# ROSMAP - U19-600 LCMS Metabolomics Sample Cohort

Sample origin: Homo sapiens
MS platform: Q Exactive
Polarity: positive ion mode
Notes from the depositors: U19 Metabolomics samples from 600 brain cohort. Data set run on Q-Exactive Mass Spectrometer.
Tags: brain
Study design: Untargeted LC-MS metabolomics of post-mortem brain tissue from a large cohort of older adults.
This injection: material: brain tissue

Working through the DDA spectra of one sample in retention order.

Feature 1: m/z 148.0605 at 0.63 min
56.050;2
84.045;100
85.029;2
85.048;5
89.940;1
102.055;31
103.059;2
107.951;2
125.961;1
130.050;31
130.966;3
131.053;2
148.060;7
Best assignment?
C5H9NO4, seen as [M+H]+. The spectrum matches glutamic acid, NC(CCC(=O)O)C(=O)O (MSI level 2). Stereochemistry is not determined. Compound class: Carboxylic acids and derivatives.
Peak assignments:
56.050 C3H6N+ loss of C2H4O4
84.045 C4H6NO+ loss of CH2O2 + H2O
85.029 C4H5O2+ loss of CH5NO2
102.055 C4H8NO2+ loss of CH2O2
130.050 C5H8NO3+ loss of H2O
148.060 precursor

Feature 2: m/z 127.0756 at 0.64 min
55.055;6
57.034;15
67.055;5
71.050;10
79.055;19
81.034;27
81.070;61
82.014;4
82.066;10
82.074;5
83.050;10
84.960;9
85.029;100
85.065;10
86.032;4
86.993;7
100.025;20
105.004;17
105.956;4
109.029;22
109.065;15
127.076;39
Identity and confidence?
Composition C7H11O2+; not identified further.
Peak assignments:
55.055 C4H7+ loss of C3H4O2
57.034 C3H5O+ loss of C4H6O
67.055 C5H7+ loss of C2H4O2
71.050 C4H7O+ loss of C3H4O
79.055 C6H7+ loss of CH4O2
81.034 C5H5O+ loss of C2H6O
81.070 C6H9+ loss of CH2O2
83.050 C5H7O+ loss of C2H4O
85.029 C4H5O2+ loss of C3H6
85.065 C5H9O+ loss of C2H2O
109.065 C7H9O+ loss of H2O
127.076 precursor

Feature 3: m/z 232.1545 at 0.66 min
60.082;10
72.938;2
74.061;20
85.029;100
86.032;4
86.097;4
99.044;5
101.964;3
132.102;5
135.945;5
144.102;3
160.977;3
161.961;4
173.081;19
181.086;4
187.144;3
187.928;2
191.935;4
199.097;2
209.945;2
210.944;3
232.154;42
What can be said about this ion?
[M+H]+ of CAR 4:0, C11H21NO4 (rule-based lipid annotation).
Peak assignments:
60.082 C3H10N+ loss of C8H12O4
74.061 C3H8NO+ loss of C8H14O3
85.029 C4H5O2+ loss of C7H17NO2
99.044 C5H7O2+ loss of C6H15NO2
132.102 C6H14NO2+ loss of C5H8O2
173.081 C8H13O4+ loss of C3H9N
232.154 precursor

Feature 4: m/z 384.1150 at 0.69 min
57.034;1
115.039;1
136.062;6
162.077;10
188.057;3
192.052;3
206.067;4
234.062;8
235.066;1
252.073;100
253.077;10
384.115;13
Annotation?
[M+H]+, C14H17N5O8, O=C(O)CC(Nc1ncnc2c1ncn2C1OC(CO)C(O)C1O)C(=O)O, S-N6-succinyladenosine [level 2]. Belongs to Nucleosides, nucleotides, and analogues > Purine nucleosides.
Peak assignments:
57.034 C3H5O+
115.039 C5H7O3+
136.062 C5H6N5+ protonated adenine
206.067 C8H8N5O2+ loss of C6H10O6
384.115 precursor

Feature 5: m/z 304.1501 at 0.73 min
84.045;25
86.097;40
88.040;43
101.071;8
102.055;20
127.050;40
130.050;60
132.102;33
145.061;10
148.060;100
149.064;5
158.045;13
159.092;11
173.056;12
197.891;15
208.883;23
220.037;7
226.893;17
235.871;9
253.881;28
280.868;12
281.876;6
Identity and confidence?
Likely formula C12H21N3O6 ([M+H]+, ion C12H22N3O6+).
Peak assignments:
84.045 C4H6NO+
86.097 C5H12N+
88.040 C3H6NO2+
101.071 C4H9N2O+
102.055 C4H8NO2+
127.050 C5H7N2O2+ loss of C7H15NO4
130.050 C5H8NO3+ loss of C7H14N2O3
132.102 C6H14NO2+ loss of C6H8N2O4
145.061 C5H9N2O3+ loss of C7H13NO3
148.060 C5H10NO4+ loss of C7H12N2O2
158.045 C6H8NO4+ loss of C6H14N2O2
159.092 C10H11N2+ loss of C2H11NO6
173.056 C6H9N2O4+ loss of C6H13NO2
Structure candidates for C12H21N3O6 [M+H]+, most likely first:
Gly-Asp-Ile, CCC(C)C(NC(=O)C(CC(=O)O)NC(=O)CN)C(=O)O 11%
Gly-Asp-Leu, CC(C)CC(NC(=O)C(CC(=O)O)NC(=O)CN)C(=O)O 7%
none of these 82%

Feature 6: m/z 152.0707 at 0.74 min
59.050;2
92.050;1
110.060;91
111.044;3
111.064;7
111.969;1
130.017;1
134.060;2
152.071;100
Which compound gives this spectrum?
Composition C8H10NO2+; not identified further.
Peak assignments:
110.060 C6H8NO+ loss of C2H2O
152.071 precursor

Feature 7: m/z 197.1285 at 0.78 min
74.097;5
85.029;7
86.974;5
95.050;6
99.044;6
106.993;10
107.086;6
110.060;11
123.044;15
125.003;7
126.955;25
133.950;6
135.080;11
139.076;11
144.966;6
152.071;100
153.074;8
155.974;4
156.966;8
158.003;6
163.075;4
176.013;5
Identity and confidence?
Composition C10H17N2O2+; not identified further.
Peak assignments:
74.097 C4H12N+ loss of C6H5NO2
85.029 C4H5O2+ loss of C6H12N2
95.050 C6H7O+ loss of C4H10N2O
99.044 C5H7O2+ loss of C5H10N2
107.086 C8H11+ loss of C2H6N2O2
110.060 C6H8NO+ loss of C4H9NO
123.044 C7H7O2+ loss of C3H10N2
135.080 C9H11O+ loss of CH6N2O
139.076 C8H11O2+ loss of C2H6N2
152.071 C8H10NO2+ loss of C2H7N
Structure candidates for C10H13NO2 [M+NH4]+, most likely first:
phenacetin, CCOc1ccc(NC(C)=O)cc1 11%
none of these 89%

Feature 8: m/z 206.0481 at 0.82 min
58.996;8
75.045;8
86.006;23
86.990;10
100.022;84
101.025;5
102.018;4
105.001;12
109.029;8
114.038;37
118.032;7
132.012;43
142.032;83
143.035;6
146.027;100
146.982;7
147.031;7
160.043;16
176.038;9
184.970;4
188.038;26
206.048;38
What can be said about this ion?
Likely formula C7H11NO4S ([M+H]+, ion C7H12NO4S+). Likely class: Carboxylic acids and derivatives.
Peak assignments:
58.996 C2H3S+ loss of C5H9NO4
75.045 C3H7O2+ loss of C4H5NO2S
86.006 C3H4NS+ loss of C4H8O4
86.990 C3H3OS+ loss of C4H9NO3
100.022 C4H6NS+ loss of C3H6O4
105.001 C3H5O2S+ loss of C4H7NO2
109.029 C6H5O2+ loss of CH7NO2S
114.038 C5H8NS+ loss of C2H4O4
118.032 C4H8NOS+ loss of C3H4O3
132.012 C4H6NO2S+ loss of C3H6O2
142.032 C6H8NOS+ loss of CH2O2 + H2O
146.027 C5H8NO2S+ loss of C2H4O2
160.043 C6H10NO2S+ loss of CH2O2
176.038 C6H10NO3S+ loss of CH2O
188.038 C7H10NO3S+ loss of H2O
206.048 precursor
Structure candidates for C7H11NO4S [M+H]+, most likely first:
CC(C(=O)O)C1NC(C(=O)O)CS1 (in silico) 9%
CC(=O)C(O)C1NC(C(=O)O)CS1 (in silico) 6%
none of these 85%

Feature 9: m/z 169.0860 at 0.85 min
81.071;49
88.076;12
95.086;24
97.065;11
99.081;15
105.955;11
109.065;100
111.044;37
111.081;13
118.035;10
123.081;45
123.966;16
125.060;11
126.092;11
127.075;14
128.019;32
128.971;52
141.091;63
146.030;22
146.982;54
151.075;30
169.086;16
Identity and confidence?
Composition C9H13O3+; not identified further. Possibly formed in the source.
Peak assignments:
81.071 C6H9+ loss of C3H4O3
95.086 C7H11+ loss of C2H2O3
97.065 C6H9O+ loss of C3H4O2
99.081 C6H11O+ loss of C3H2O2
109.065 C7H9O+ loss of C2H4O2
111.044 C6H7O2+ loss of C3H6O
111.081 C7H11O+ loss of C2H2O2
123.081 C8H11O+ loss of CH2O2
125.060 C7H9O2+ loss of C2H4O
127.075 C7H11O2+ loss of C2H2O
141.091 C8H13O2+ loss of CO
151.075 C9H11O2+ loss of H2O
169.086 precursor

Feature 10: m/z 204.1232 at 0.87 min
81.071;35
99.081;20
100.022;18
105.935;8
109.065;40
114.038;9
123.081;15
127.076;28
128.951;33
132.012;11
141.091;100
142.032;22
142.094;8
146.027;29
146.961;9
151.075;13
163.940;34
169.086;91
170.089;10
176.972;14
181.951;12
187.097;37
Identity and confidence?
Likely formula C9H14O4 ([M+NH4]+, ion C9H18NO4+).
Peak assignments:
81.071 C6H9+ loss of C3H9NO4
99.081 C6H11O+ loss of C3H7NO3
109.065 C7H9O+ loss of C2H9NO3
123.081 C8H11O+ loss of CH7NO3
127.076 C7H11O2+ loss of C2H7NO2
141.091 C8H13O2+ loss of CH5NO2
151.075 C9H11O2+ loss of 2 H2O + NH3
169.086 C9H13O3+ loss of H2O + NH3
187.097 C9H15O4+ loss of NH3
Structure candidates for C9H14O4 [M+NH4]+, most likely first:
1,1-Cyclopentanediacetic acid, O=C(O)CC1(CC(=O)O)CCCC1 40%
3-(2,2-dimethyl-5-oxooxolan-3-yl)propanoic acid, CC1(C)OC(=O)CC1CCC(=O)O 4%
none of these 56%

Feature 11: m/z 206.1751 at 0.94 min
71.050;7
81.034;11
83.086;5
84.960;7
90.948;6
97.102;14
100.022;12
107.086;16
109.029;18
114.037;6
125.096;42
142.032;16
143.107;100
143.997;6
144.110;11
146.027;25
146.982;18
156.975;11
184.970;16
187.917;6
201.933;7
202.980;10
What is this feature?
Likely formula C10H20O3 ([M+NH4]+, ion C10H24NO3+).
Peak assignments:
71.050 C4H7O+ loss of C6H17NO2
81.034 C5H5O+ loss of C5H19NO2
83.086 C6H11+ loss of C4H13NO3
97.102 C7H13+ loss of C3H11NO3
107.086 C8H11+ loss of C2H13NO3
125.096 C8H13O+ loss of C2H11NO2
143.107 C8H15O2+ loss of C2H9NO

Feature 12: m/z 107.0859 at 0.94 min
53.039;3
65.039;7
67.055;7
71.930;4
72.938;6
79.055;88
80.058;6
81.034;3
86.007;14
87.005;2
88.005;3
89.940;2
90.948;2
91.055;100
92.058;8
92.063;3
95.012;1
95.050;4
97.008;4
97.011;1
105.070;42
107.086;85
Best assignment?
Composition C8H11+; not identified further.
Peak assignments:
65.039 C5H5+ loss of C3H6
67.055 C5H7+ loss of C3H4
79.055 C6H7+ loss of C2H4
91.055 C7H7+ loss of CH4
107.086 precursor
Structure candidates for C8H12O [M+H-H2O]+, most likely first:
2,5-dimethylcyclohexa-2,4-dien-1-ol, CC1=CC=C(C)C(O)C1 7%
1,5-dimethylcyclohexa-2,4-dien-1-ol, CC1=CC=CC(C)(O)C1 6%
1,4-dimethylcyclohexa-2,4-dien-1-ol, CC1=CCC(C)(O)C=C1 5%
none of these 82%
